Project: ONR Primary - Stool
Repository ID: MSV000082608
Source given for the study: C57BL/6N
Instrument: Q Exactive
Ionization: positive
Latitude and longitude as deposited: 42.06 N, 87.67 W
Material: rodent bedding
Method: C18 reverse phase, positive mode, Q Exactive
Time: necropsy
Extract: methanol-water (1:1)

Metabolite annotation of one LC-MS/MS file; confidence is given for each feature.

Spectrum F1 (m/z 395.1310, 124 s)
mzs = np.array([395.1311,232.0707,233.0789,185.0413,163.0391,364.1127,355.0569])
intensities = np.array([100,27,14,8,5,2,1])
ion = ["precursor","C11H13NaO4+•","C11H14NaO4+","C6H10NaO5+","C9H7O3+","",""]
-> Syringin, COc1cc(C=CCO)cc(OC)c1OC1OC(CO)C(O)C(O)C1O or a close isomer (C17H24O9, [M+Na]+). Confidence 0.90.
Candidates for C17H24O9 [M+Na]+, with the chance of each: Syringin, COc1cc(C=CCO)cc(OC)c1OC1OC(CO)C(O)C(O)C1O 0.90; other 0.10

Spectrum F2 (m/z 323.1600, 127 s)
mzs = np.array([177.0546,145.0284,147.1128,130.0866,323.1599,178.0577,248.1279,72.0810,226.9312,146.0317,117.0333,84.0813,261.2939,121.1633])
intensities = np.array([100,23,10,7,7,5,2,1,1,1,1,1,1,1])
ion = ["C10H9O3+","C9H5O2+","C6H15N2O2+","C6H12NO2+","precursor","","C14H18NO3+","C4H10N+","","","C8H5O+","","",""]
-> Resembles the [M+H]+ spectrum of Feruloylputrescine (COc1cc(C=CC(=O)NCCCCN)ccc1O, m/z 265.1547); the precursor differs by +C2H2O2. That gives C16H22N2O5 ([M+H]+). The scaffold is a hypothesis.

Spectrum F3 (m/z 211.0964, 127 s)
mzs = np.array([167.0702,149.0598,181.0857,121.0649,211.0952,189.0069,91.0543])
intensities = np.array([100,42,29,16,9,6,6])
ion = ["C9H11O3+","C9H9O2+","C10H13O3+","C8H9O+","precursor","","C7H7+"]
-> Ion formula C11H15O4+; adduct and structure open. Confidence 1.00.

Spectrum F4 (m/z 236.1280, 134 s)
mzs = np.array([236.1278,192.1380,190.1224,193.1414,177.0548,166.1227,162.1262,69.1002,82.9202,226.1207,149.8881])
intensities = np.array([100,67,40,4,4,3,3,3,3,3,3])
ion = ["precursor","C12H18NO+","C12H16NO+","","C10H9O3+","C10H16NO+","","","","",""]
-> C13H18NO3+; most likely C13H17NO3 as [M+H]+. No structure assigned. Confidence 0.91.

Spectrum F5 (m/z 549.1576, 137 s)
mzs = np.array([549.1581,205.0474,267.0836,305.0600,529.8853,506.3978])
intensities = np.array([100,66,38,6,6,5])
ion = ["precursor","C9H10NaO4+","C11H16NaO6+","","",""]
-> C24H30NaO13+; most likely C24H30O13 as [M+Na]+. No structure assigned. Confidence 0.99.
Candidates for C24H30O13 [M+Na]+, with the chance of each: COc1cc(C(O)C(O)CO)cc(OC)c1OC1OC(COC(=O)c2ccc(O)cc2)C(O)C(O)C1O (in silico) 0.18; other 0.82

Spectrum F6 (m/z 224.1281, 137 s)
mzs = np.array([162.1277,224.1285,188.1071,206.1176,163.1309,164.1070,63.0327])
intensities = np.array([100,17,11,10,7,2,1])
ion = ["C11H16N+","precursor","C12H14NO+","C12H16NO2+","","",""]
-> Ion formula C12H18NO3+; adduct and structure open. Confidence 1.00.

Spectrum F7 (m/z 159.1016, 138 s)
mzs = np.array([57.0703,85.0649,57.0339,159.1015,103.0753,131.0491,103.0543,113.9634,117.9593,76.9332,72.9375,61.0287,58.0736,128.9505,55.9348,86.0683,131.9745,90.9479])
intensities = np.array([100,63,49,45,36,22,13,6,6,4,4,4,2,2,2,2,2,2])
ion = ["C4H9+","C5H9O+","C3H5O+","precursor","C5H11O2+","","","","","","","","","","","","",""]
-> Ion formula C8H15O3+; adduct and structure open. Confidence 0.99.
Candidates, with the chance of each: 3-oxopropyl 3-methylbutanoate, CC(C)CC(=O)OCCC=O as [M+H]+ 0.18; 3-(3-methylbutyryl)-glycerol, CC(C)CC(=O)OCC(O)CO as [M+H-H2O]+ 0.07; pentanoic acid 2,3-dihydroxy-propyl ester, CCCCC(=O)OCC(O)CO as [M+H-H2O]+ 0.05; other 0.70

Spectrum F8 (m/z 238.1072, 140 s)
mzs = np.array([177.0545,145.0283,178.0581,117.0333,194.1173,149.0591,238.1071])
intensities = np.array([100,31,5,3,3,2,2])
ion = ["C10H9O3+","C9H5O2+","","","","","precursor"]
-> Ion formula C12H16NO4+; adduct and structure open. Likely class: Cinnamic acids and derivatives. Confidence 1.00.

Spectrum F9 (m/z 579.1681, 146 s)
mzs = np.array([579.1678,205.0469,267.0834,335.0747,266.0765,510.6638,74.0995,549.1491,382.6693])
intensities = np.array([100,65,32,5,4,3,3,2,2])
ion = ["precursor","C9H10NaO4+","C11H16NaO6+","","","","","",""]
-> C25H32NaO14+; most likely C25H32O14 as [M+Na]+. No structure assigned. Confidence 0.93.
Candidates for C25H32O14 [M+Na]+, with the chance of each: COc1cc(C(=O)OCC2OC(Oc3c(OC)cc(C(O)C(O)CO)cc3OC)C(O)C(O)C2O)ccc1O (in silico) 0.13; other 0.87

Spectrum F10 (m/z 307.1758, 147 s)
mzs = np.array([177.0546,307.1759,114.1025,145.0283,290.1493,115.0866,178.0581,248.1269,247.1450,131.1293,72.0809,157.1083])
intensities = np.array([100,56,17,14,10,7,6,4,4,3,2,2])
ion = ["C10H9O3+ feruloyl acylium","precursor","C5H12N3+ (*CCCCN=C(N)N)","C9H5O2+","","","","","","C5H15N4+ (*NCCCCN=C(N)N)","C4H10N+",""]
-> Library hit: Feruloyl agmatine; C15H22N4O3; [M+H]+; C(=CC(=O)NCCCCN=C(N)N)c1ccc(O)c(OC)c1.

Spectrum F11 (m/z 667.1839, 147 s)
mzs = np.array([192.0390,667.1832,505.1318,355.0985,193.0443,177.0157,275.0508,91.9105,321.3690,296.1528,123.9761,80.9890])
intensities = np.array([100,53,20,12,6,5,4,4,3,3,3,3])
ion = ["C8H9NaO4+•","precursor","C22H26NaO12+","C14H20NaO9+","","C7H6NaO4+","","","","","",""]
-> C28H36NaO17+; most likely C28H36O17 as [M+Na]+. No structure assigned. Confidence 0.98.

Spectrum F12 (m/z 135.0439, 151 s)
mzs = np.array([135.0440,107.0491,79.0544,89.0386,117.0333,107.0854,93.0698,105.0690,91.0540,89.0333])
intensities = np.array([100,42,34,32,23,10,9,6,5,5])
ion = ["precursor","C7H7O+","C6H7+","C7H5+","C8H5O+","","","","C7H7+",""]
-> Level 3: related to the [M+H-H2O]+ ion of Tropic acid, O=C(O)C(CO)c1ccccc1, with -CH2 (-14.0157 Da). That gives C8H7O2+. The link is tentative.
